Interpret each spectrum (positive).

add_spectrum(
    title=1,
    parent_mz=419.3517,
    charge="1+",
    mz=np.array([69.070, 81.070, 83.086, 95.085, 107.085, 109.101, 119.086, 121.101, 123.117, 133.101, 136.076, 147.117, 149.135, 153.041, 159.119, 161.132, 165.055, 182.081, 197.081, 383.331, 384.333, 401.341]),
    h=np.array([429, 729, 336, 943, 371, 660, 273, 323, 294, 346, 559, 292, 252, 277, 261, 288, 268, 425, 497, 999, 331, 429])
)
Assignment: Level 3: related to the [M+H]+ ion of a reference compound, CC(C)CCCC(C)C1CCC2C3CC4OC45CC(O)CCC5(C)C3CCC12C, with +O (+15.9949 Da). (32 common, 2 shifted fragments) Ion C27H47O3+, neutral C27H46O3. Treat the relationship as a lead only. Eluted at 324 s.
Assigned peaks: 401.341: C27H45O2+ (loss of H2O) | 383.331: C27H43O+ (loss of 2 H2O) | 161.132: C12H17+ | 147.117: C11H15+ | 133.101: C10H13+ | 123.117: C9H15+ | 121.101: C9H13+ | 119.086: C9H11+ | 109.101: C8H13+ | 107.085: C8H11+ | 95.085: C7H11+ | 83.086: C6H11+ | 81.070: C6H9+ | 69.070: C5H9+

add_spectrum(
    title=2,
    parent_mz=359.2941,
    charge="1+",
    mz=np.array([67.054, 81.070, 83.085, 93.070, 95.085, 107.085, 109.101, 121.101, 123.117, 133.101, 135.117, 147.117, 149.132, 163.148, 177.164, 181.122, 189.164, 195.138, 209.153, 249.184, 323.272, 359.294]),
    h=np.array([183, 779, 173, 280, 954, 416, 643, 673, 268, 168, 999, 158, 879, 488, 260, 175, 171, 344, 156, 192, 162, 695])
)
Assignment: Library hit: Lithocholic acid; C24H40O3; [M+H-H2O]+; C(CC(=O)O)C(C)C1CCC2C3CCC4CC(O)CCC4(C)C3CCC12C. Stereochemistry is not determined. Eluted at 324 s.
Assigned peaks: 359.294: C24H39O2+ (precursor) | 323.272: C24H35+ (loss of 2 H2O) | 249.184: C16H25O2+ | 209.153: C13H21O2+ | 195.138: C12H19O2+ | 189.164: C14H21+ | 181.122: C11H17O2+ | 177.164: C13H21+ | 163.148: C12H19+ | 149.132: C11H17+ | 147.117: C11H15+ | 135.117: C10H15+ | 133.101: C10H13+ | 123.117: C9H15+ | 121.101: C9H13+ | 109.101: C8H13+ | 107.085: C8H11+ | 95.085: C7H11+ | 93.070: C7H9+ | 83.085: C6H11+ | 81.070: C6H9+ | 67.054: C5H7+

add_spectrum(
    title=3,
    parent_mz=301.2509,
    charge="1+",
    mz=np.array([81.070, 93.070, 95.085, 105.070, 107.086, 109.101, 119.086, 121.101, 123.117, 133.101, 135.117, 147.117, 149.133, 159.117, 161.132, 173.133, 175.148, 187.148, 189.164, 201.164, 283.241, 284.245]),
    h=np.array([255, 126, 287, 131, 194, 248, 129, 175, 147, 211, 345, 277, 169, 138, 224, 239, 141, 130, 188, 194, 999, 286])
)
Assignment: Ion formula C21H33O+; adduct and structure open. Confidence 1.00. Eluted at 324 s.
Assigned peaks: 283.241: C21H31+ (loss of H2O) | 201.164: C15H21+ | 189.164: C14H21+ | 187.148: C14H19+ | 175.148: C13H19+ | 173.133: C13H17+ | 161.132: C12H17+ | 159.117: C12H15+ | 149.133: C11H17+ | 147.117: C11H15+ | 135.117: C10H15+ | 133.101: C10H13+ | 123.117: C9H15+ | 121.101: C9H13+ | 119.086: C9H11+ | 109.101: C8H13+ | 107.086: C8H11+ | 105.070: C8H9+ | 95.085: C7H11+ | 93.070: C7H9+ | 81.070: C6H9+

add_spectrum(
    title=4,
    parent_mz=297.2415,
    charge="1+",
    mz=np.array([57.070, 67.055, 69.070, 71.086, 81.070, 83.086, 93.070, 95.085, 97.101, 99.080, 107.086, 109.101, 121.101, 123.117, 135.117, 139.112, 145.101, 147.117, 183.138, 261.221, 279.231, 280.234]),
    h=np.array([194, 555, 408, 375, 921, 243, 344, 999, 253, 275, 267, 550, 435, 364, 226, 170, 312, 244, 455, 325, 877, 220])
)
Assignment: Ion formula C18H33O3+; adduct and structure open. Confidence 1.00. Eluted at 324 s.
Assigned peaks: 279.231: C18H31O2+ (loss of H2O) | 261.221: C18H29O+ (loss of 2 H2O) | 183.138: C11H19O2+ | 147.117: C11H15+ | 145.101: C11H13+ | 139.112: C9H15O+ | 135.117: C10H15+ | 123.117: C9H15+ | 121.101: C9H13+ | 109.101: C8H13+ | 107.086: C8H11+ | 99.080: C6H11O+ | 97.101: C7H13+ | 95.085: C7H11+ | 93.070: C7H9+ | 83.086: C6H11+ | 81.070: C6H9+ | 71.086: C5H11+ | 69.070: C5H9+ | 67.055: C5H7+ | 57.070: C4H9+

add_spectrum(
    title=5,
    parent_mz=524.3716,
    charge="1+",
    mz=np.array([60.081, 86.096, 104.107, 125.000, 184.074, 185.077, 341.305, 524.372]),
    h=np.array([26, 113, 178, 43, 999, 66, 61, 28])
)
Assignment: LPC 18:0, C26H54NO7P, [M+H]+; lysophosphatidylcholine by its class-specific fragments. Eluted at 325 s.
Assigned peaks: 524.372: C26H55NO7P+ (precursor) | 341.305: C21H41O3+ | 184.074: C5H15NO4P+ | 125.000: C2H6O4P+ | 104.107: C5H14NO+ | 86.096: C5H12N+

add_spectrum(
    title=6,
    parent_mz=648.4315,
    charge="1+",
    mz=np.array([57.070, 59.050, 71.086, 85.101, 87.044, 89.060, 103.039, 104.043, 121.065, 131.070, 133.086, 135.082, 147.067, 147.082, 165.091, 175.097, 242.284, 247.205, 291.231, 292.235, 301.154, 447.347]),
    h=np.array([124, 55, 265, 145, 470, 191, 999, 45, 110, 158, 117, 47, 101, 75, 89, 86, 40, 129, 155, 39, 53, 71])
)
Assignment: Level 3: related to the [M+NH4]+ ion of Nonoxynol-9, CCCCCCCCCc1ccc(OCCOCCOCCOCCOCCOCCOCCOCCOCCO)cc1, with +O -H2 (+13.9793 Da). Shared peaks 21, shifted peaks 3. Ion C33H62NO11+, neutral C33H58O11. The scaffold is a hypothesis. Eluted at 325 s.
Assigned peaks: 291.231: C19H31O2+ | 247.205: C17H27O+ | 175.097: C8H15O4+ | 165.091: C10H13O2+ | 147.067: C9H9NO+• | 133.086: C6H13O3+ | 131.070: C6H11O3+ | 121.065: C8H9O+ | 103.039: C4H7O3+ | 89.060: C4H9O2+ | 87.044: C4H7O2+ | 85.101: C6H13+ | 71.086: C5H11+ | 57.070: C4H9+

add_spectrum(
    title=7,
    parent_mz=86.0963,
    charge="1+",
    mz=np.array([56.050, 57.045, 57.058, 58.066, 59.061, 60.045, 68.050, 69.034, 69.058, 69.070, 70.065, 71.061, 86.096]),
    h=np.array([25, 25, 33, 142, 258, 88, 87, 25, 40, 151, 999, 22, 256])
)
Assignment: Ion formula C5H12N+; adduct and structure open. May be an in-source fragment. Confidence 1.00. Eluted at 326 s.
Assigned peaks: 86.096: C5H12N+ (precursor) | 70.065: C4H8N+ (loss of CH4) | 69.070: C5H9+ (loss of NH3) | 58.066: C3H8N+ (loss of C2H4)

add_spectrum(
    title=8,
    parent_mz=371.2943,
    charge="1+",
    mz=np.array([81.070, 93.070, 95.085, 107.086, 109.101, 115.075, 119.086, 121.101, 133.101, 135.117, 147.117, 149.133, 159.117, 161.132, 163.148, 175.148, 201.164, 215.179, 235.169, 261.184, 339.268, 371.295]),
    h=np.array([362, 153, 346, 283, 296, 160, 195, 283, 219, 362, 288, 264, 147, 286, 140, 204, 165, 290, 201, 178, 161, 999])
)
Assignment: Ion formula C25H39O2+; adduct and structure open. Confidence 1.00. Eluted at 326 s.
Assigned peaks: 371.295: C25H39O2+ (precursor) | 339.268: C24H35O+ (loss of CH4O) | 261.184: C17H25O2+ | 235.169: C15H23O2+ | 215.179: C16H23+ | 201.164: C15H21+ | 175.148: C13H19+ | 163.148: C12H19+ | 161.132: C12H17+ | 159.117: C12H15+ | 149.133: C11H17+ | 147.117: C11H15+ | 135.117: C10H15+ | 133.101: C10H13+ | 121.101: C9H13+ | 119.086: C9H11+ | 115.075: C6H11O2+ | 109.101: C8H13+ | 107.086: C8H11+ | 95.085: C7H11+ | 93.070: C7H9+ | 81.070: C6H9+

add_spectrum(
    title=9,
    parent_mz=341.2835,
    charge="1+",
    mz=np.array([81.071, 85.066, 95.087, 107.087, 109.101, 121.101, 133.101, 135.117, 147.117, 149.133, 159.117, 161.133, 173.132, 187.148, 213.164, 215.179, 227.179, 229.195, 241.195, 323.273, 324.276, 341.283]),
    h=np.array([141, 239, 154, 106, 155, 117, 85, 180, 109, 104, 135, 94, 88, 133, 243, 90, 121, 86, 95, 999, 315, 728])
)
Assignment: Ion formula C24H37O+; adduct and structure open. Likely class: Steroids and steroid derivatives. Confidence 1.00. Eluted at 326 s.
Assigned peaks: 341.283: C24H37O+ (precursor) | 323.273: C24H35+ (loss of H2O) | 241.195: C18H25+ | 229.195: C17H25+ | 227.179: C17H23+ | 215.179: C16H23+ | 213.164: C16H21+ | 187.148: C14H19+ | 173.132: C13H17+ | 161.133: C12H17+ | 159.117: C12H15+ | 149.133: C11H17+ | 147.117: C11H15+ | 135.117: C10H15+ | 133.101: C10H13+ | 121.101: C9H13+ | 109.101: C8H13+
Chance of each structure: CC(CCC=O)C1CCC2C3CCC4CC(O)CCC4(C)C3=CCC12C as [M+H-H2O]+ (0.04) | CC(=O)CCCC1CCC2C3CC=C4CC(O)CCC4(C)C3CCC12C as [M+H-H2O]+ (0.03) | Lithocholic acid, CC(CCC(=O)O)C1CCC2C3CCC4CC(O)CCC4(C)C3CCC12C as [M+H-2H2O]+ (0.03) | not listed (0.90)

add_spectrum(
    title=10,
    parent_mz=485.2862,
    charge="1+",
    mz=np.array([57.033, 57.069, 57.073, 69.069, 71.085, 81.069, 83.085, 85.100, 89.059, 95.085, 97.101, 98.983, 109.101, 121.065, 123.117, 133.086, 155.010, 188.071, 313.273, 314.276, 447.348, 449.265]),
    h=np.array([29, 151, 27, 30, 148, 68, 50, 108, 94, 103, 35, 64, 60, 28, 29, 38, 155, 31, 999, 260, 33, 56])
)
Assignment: C22H45O9P, [M+H]+: LPG 16:0 or an isomer (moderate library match). The spectrum gives chain length, not branching or attachment site. Eluted at 327 s.
Assigned peaks: 449.265: C22H42O7P+ (loss of 2 H2O) | 313.273: C19H37O3+ | 155.010: C3H8O5P+ | 109.101: C8H13+

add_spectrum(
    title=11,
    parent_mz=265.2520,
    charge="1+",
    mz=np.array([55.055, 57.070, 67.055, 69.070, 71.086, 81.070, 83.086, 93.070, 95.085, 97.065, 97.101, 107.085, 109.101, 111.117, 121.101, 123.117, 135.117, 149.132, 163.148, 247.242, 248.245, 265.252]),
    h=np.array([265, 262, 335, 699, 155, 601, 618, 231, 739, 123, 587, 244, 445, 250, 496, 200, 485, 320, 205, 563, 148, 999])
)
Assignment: Ion formula C18H33O+; adduct and structure open. Confidence 1.00. Eluted at 329 s.
Assigned peaks: 265.252: C18H33O+ (precursor) | 247.242: C18H31+ (loss of H2O) | 163.148: C12H19+ | 149.132: C11H17+ | 135.117: C10H15+ | 123.117: C9H15+ | 121.101: C9H13+ | 111.117: C8H15+ | 109.101: C8H13+ | 107.085: C8H11+ | 97.101: C7H13+ | 97.065: C6H9O+ | 95.085: C7H11+ | 93.070: C7H9+ | 83.086: C6H11+ | 81.070: C6H9+ | 71.086: C5H11+ | 69.070: C5H9+ | 67.055: C5H7+ | 57.070: C4H9+ | 55.055: C4H7+

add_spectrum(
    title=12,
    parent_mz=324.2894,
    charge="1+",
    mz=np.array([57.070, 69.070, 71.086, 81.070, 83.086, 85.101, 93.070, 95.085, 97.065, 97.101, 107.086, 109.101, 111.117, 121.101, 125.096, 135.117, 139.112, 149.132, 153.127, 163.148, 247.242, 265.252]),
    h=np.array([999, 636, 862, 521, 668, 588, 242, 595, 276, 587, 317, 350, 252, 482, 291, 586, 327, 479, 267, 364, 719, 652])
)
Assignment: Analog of FA 18:1 amide; mass difference +42.0106, +C2H2O. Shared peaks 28, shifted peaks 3. Ion C20H38NO2+, neutral C20H37NO2. Suggests an acetyl group added. Treat the relationship as a lead only. Eluted at 329 s.
Assigned peaks: 265.252: C18H33O+ (loss of C2H5NO) | 247.242: C18H31+ (loss of C2H7NO2) | 163.148: C12H19+ | 153.127: C10H17O+ | 149.132: C11H17+ | 139.112: C9H15O+ | 135.117: C10H15+ | 125.096: C8H13O+ | 121.101: C9H13+ | 111.117: C8H15+ | 109.101: C8H13+ | 107.086: C8H11+ | 97.101: C7H13+ | 97.065: C6H9O+ | 95.085: C7H11+ | 93.070: C7H9+ | 85.101: C6H13+ | 83.086: C6H11+ | 81.070: C6H9+ | 71.086: C5H11+ | 69.070: C5H9+ | 57.070: C4H9+

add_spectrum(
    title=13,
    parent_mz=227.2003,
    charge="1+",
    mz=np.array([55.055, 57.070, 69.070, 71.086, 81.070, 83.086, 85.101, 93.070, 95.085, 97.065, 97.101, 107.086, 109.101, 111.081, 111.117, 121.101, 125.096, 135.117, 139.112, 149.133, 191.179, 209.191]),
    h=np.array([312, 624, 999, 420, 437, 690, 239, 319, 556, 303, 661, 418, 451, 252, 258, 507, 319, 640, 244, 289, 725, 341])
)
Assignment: Ion formula C14H27O2+; adduct and structure open. Confidence 1.00. Eluted at 329 s.
Assigned peaks: 209.191: C14H25O+ (loss of H2O) | 191.179: C14H23+ (loss of 2 H2O) | 149.133: C11H17+ (loss of C3H10O2) | 139.112: C9H15O+ (loss of C5H12O) | 125.096: C8H13O+ | 121.101: C9H13+ | 111.117: C8H15+ | 111.081: C7H11O+ | 109.101: C8H13+ | 107.086: C8H11+ | 97.101: C7H13+ | 97.065: C6H9O+ | 95.085: C7H11+ | 93.070: C7H9+ | 85.101: C6H13+ | 83.086: C6H11+ | 81.070: C6H9+ | 71.086: C5H11+ | 69.070: C5H9+ | 57.070: C4H9+ | 55.055: C4H7+

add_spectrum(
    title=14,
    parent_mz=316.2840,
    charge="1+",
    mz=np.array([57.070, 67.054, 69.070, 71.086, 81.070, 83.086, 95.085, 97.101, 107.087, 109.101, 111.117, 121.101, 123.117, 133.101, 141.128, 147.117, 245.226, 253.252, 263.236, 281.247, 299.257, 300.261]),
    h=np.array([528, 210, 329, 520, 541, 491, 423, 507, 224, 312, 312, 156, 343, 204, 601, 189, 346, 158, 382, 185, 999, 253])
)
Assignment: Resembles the [M+NH4]+ spectrum of Neodihydroprotolichesterinic acid (CC1C(=O)OC(CCCCCCCCCC(C)(C)C)C1C(=O)O, m/z 344.2795); the precursor differs by -CO. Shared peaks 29, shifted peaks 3. So [M+NH4]+ of C18H34O3. The scaffold is a hypothesis. Eluted at 332 s.
Assigned peaks: 299.257: C18H35O3+ (loss of NH3) | 281.247: C18H33O2+ (loss of H2O + NH3) | 263.236: C18H31O+ (loss of 2 H2O + NH3) | 253.252: C17H33O+ (loss of CH5NO2) | 245.226: C18H29+ (loss of H9NO3) | 147.117: C11H15+ | 133.101: C10H13+ | 123.117: C9H15+ | 121.101: C9H13+ | 111.117: C8H15+ | 109.101: C8H13+ | 97.101: C7H13+ | 95.085: C7H11+ | 83.086: C6H11+ | 81.070: C6H9+ | 71.086: C5H11+ | 69.070: C5H9+ | 67.054: C5H7+ | 57.070: C4H9+

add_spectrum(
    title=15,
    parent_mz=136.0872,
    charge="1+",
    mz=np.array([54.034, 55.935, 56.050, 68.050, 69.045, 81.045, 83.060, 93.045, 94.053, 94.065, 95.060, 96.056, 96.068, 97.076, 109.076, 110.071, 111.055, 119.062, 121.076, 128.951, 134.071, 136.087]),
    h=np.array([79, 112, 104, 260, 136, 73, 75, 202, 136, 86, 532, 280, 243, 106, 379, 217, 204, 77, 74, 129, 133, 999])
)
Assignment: Ion formula C7H10N3+; adduct and structure open. Confidence 0.94. Eluted at 333 s.
Assigned peaks: 136.087: C7H10N3+ (precursor) | 110.071: C5H8N3+ (loss of C2H2) | 109.076: C6H9N2+ (loss of HCN) | 97.076: C5H9N2+ (loss of C2HN) | 96.056: C4H6N3+ (loss of C3H4) | 95.060: C5H7N2+ (loss of C2H3N) | 94.065: C6H8N+ (loss of CH2N2) | 94.053: C5H6N2+• | 93.045: C5H5N2+ (loss of C2H5N) | 83.060: C4H7N2+ (loss of C3H3N) | 81.045: C4H5N2+ (loss of C3H5N) | 69.045: C3H5N2+ (loss of C4H5N) | 68.050: C4H6N+ (loss of C3H4N2) | 56.050: C3H6N+ (loss of C4H4N2) | 54.034: C3H4N+ (loss of C4H6N2)

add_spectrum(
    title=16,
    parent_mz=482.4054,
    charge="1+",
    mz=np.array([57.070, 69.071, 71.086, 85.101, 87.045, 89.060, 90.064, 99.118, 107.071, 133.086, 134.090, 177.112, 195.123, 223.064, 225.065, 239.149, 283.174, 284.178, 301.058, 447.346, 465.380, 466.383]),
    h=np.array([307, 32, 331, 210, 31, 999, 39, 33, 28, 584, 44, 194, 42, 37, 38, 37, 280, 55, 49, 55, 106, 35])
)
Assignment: Ion C25H56NO7+, likely [M+NH4]+ of C25H52O7; structure open. Confidence 0.99. Eluted at 334 s.
Assigned peaks: 465.380: C25H53O7+ (loss of NH3) | 283.174: C12H27O7+ | 195.123: C8H19O5+ | 85.101: C6H13+ | 71.086: C5H11+ | 57.070: C4H9+
Chance of each structure for C25H52O7 [M+NH4]+: CCCCCCCCCCCCCOCCOCCOCCOCCOCCOCCO (0.30) | CC(C)CCCCCCCCCCOCCOCCOCCOCCOCCOCCO (0.11) | not listed (0.59)

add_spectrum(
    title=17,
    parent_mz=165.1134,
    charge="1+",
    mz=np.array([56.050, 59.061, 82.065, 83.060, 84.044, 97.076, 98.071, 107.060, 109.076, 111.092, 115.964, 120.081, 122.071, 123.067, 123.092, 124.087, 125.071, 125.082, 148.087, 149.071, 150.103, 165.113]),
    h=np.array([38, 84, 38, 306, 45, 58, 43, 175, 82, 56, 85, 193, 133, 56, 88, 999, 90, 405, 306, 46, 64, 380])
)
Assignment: Ion formula C8H13N4+; adduct and structure open. Confidence 1.00. Eluted at 335 s.
Assigned peaks: 165.113: C8H13N4+ (precursor) | 148.087: C8H10N3+ (loss of NH3) | 125.082: C5H9N4+ (loss of C3H4) | 124.087: C6H10N3+ (loss of C2H3N) | 123.092: C7H11N2+ (loss of CH2N2) | 123.067: C5H7N4+ (loss of C3H6) | 122.071: C6H8N3+ (loss of C2H5N) | 111.092: C6H11N2+ (loss of C2H2N2) | 109.076: C6H9N2+ (loss of C2H4N2) | 107.060: C6H7N2+ (loss of C2H6N2) | 98.071: C4H8N3+ (loss of C4H5N) | 97.076: C5H9N2+ (loss of C3H4N2) | 83.060: C4H7N2+ (loss of C4H6N2) | 59.061: C2H7N2+

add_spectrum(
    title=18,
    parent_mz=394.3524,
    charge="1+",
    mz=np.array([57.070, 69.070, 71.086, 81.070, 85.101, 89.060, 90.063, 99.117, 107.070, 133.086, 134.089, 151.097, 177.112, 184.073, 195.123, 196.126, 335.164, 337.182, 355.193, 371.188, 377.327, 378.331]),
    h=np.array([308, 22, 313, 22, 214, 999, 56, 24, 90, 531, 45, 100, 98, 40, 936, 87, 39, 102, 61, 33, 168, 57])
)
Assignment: Ion C21H48NO5+, likely [M+NH4]+ of C21H44O5; structure open. Confidence 0.99. Eluted at 336 s.
Assigned peaks: 377.327: C21H45O5+ (loss of NH3) | 195.123: C8H19O5+ | 151.097: C6H15O4+ | 107.070: C4H11O3+ | 85.101: C6H13+ | 71.086: C5H11+ | 57.070: C4H9+
Chance of each structure for C21H44O5 [M+NH4]+: 2-[2-[2-(2-tridecoxyethoxy)ethoxy]ethoxy]ethanol, CCCCCCCCCCCCCOCCOCCOCCOCCO (0.30) | 2-[2-[2-[2-(11-methyldodecoxy)ethoxy]ethoxy]ethoxy]ethanol, CC(C)CCCCCCCCCCOCCOCCOCCOCCO (0.05) | not listed (0.65)

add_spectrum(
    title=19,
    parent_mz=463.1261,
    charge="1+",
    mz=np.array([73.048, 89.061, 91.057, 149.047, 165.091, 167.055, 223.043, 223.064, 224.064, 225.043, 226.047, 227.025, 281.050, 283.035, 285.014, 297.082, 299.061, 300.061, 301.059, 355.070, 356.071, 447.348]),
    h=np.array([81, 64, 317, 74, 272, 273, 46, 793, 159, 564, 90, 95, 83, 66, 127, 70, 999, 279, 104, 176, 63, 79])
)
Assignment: Ion formula C23H22F3N2O3S+; adduct and structure open. Confidence 0.99. Eluted at 337 s.
Assigned peaks: 223.043: C11H11O3S+ | 165.091: C10H13O2+ | 91.057: C4H11S+

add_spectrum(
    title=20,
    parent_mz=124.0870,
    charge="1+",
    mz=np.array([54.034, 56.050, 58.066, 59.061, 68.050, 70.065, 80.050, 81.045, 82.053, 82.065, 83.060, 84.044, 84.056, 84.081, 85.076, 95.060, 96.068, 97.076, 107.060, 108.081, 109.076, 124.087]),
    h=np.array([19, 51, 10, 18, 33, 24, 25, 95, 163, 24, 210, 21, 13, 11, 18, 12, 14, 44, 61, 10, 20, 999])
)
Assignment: Ion formula C6H10N3+; adduct and structure open. Confidence 1.00. Eluted at 340 s.
Assigned peaks: 124.087: C6H10N3+ (precursor) | 107.060: C6H7N2+ (loss of NH3) | 97.076: C5H9N2+ (loss of HCN) | 95.060: C5H7N2+ (loss of CH3N) | 85.076: C4H9N2+ (loss of C2HN) | 84.081: C5H10N+ (loss of CN2) | 84.056: C3H6N3+ (loss of C3H4) | 83.060: C4H7N2+ (loss of C2H3N) | 82.065: C5H8N+ (loss of CH2N2) | 81.045: C4H5N2+ (loss of C2H5N) | 80.050: C5H6N+ (loss of CH4N2) | 70.065: C4H8N+ (loss of C2H2N2) | 68.050: C4H6N+ (loss of C2H4N2) | 59.061: C2H7N2+ (loss of C4H3N) | 58.066: C3H8N+ (loss of C3H2N2) | 56.050: C3H6N+ (loss of C3H4N2) | 54.034: C3H4N+ (loss of C3H6N2)

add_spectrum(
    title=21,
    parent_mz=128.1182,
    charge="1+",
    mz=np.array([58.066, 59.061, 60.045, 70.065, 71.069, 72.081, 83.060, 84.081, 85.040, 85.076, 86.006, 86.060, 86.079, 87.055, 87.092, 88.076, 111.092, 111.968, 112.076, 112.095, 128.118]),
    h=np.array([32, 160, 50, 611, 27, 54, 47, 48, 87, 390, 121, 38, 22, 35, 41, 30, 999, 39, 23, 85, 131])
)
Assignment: Ion formula C6H14N3+; adduct and structure open. Confidence 1.00. Eluted at 340 s.
Assigned peaks: 128.118: C6H14N3+ (precursor) | 111.092: C6H11N2+ (loss of NH3) | 87.092: C4H11N2+ (loss of C2H3N) | 85.076: C4H9N2+ (loss of C2H5N) | 84.081: C5H10N+ (loss of CH4N2) | 83.060: C4H7N2+ (loss of C2H7N) | 72.081: C4H10N+ (loss of C2H4N2) | 70.065: C4H8N+ (loss of C2H6N2) | 59.061: C2H7N2+ (loss of C4H7N)
Chance of each structure for C6H13N3 [M+H]+: 2-(2-methyl-4,5-dihydroimidazol-1-yl)ethanamine, CC1=NCCN1CCN (0.10) | not listed (0.90)

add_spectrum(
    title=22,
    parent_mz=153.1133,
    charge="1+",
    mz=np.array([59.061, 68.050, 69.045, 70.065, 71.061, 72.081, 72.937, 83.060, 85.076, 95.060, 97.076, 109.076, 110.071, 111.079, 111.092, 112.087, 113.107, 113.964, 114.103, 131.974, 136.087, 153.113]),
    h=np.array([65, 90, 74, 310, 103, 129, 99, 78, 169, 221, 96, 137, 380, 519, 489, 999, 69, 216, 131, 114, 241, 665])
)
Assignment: Ion formula C7H13N4+; adduct and structure open. Confidence 1.00. Eluted at 341 s.
Assigned peaks: 153.113: C7H13N4+ (precursor) | 136.087: C7H10N3+ (loss of NH3) | 114.103: C5H12N3+ (loss of C2HN) | 113.107: C6H13N2+ (loss of CN2) | 112.087: C5H10N3+ (loss of C2H3N) | 111.092: C6H11N2+ (loss of CH2N2) | 110.071: C5H8N3+ (loss of C2H5N) | 109.076: C6H9N2+ (loss of CH4N2) | 97.076: C5H9N2+ (loss of C2H4N2) | 95.060: C5H7N2+ (loss of C2H6N2) | 85.076: C4H9N2+ (loss of C3H4N2) | 83.060: C4H7N2+ (loss of C3H6N2) | 72.081: C4H10N+ (loss of C3H3N3) | 71.061: C3H7N2+ (loss of C4H6N2) | 70.065: C4H8N+ (loss of C3H5N3) | 69.045: C3H5N2+ (loss of C4H8N2) | 68.050: C4H6N+ (loss of C3H7N3) | 59.061: C2H7N2+ (loss of C5H6N2)

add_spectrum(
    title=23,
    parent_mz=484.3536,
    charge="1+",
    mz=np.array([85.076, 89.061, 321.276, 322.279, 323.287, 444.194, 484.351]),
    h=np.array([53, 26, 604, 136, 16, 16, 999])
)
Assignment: Unknown. Eluted at 343 s.

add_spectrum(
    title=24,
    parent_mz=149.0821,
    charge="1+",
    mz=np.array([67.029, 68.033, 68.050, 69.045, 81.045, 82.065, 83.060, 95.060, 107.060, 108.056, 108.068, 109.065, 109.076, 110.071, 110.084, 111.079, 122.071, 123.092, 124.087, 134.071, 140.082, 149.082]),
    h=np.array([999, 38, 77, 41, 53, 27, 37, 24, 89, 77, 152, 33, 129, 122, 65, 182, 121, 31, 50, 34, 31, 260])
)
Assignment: Ion formula C7H9N4+; adduct and structure open. Confidence 1.00. Eluted at 344 s.
Assigned peaks: 149.082: C7H9N4+ (precursor) | 122.071: C6H8N3+ (loss of HCN) | 110.071: C5H8N3+ (loss of C2HN) | 109.076: C6H9N2+ (loss of CN2) | 108.068: C6H8N2+• | 108.056: C5H6N3+ (loss of C2H3N) | 107.060: C6H7N2+ (loss of CH2N2) | 81.045: C4H5N2+ (loss of C3H4N2) | 69.045: C3H5N2+ (loss of C4H4N2) | 68.050: C4H6N+ (loss of C3H3N3) | 67.029: C3H3N2+ (loss of C4H6N2)

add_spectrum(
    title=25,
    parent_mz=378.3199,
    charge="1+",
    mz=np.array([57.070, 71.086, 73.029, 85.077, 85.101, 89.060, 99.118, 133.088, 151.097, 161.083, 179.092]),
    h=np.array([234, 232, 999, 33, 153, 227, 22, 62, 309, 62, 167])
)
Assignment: Ion C20H44NO5+, likely [M+NH4]+ of C20H40O5; structure open. Confidence 0.97. Eluted at 346 s.
Assigned peaks: 179.092: C7H15O5+ | 151.097: C6H15O4+ | 85.101: C6H13+ | 73.029: C3H5O2+ | 71.086: C5H11+ | 57.070: C4H9+
Chance of each structure for C20H40O5 [M+NH4]+: CCCCCCCCCCCCCOCCOCCOCCOC=O (in silico) (0.17) | not listed (0.83)

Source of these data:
Source: Mus musculus
Mass spectrometer: Q-Exactive
Study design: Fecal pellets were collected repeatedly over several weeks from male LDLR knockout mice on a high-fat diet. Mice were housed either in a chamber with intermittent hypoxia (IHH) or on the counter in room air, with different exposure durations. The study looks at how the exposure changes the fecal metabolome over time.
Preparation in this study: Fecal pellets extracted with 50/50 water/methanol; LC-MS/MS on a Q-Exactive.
Medium: high-fat diet
Extract: 50/50 water/methanol
Latitude and longitude as deposited: 32.84 N, 117.26 W
Setting: In chamber
Time: collection 11
Genotype: LDLR knockout
Treatment: intermittent hypoxia (IHH)
Cage: 2
Material: feces
Dose: 8 weeks
Study: Mouse Fecal Metabolites
Repository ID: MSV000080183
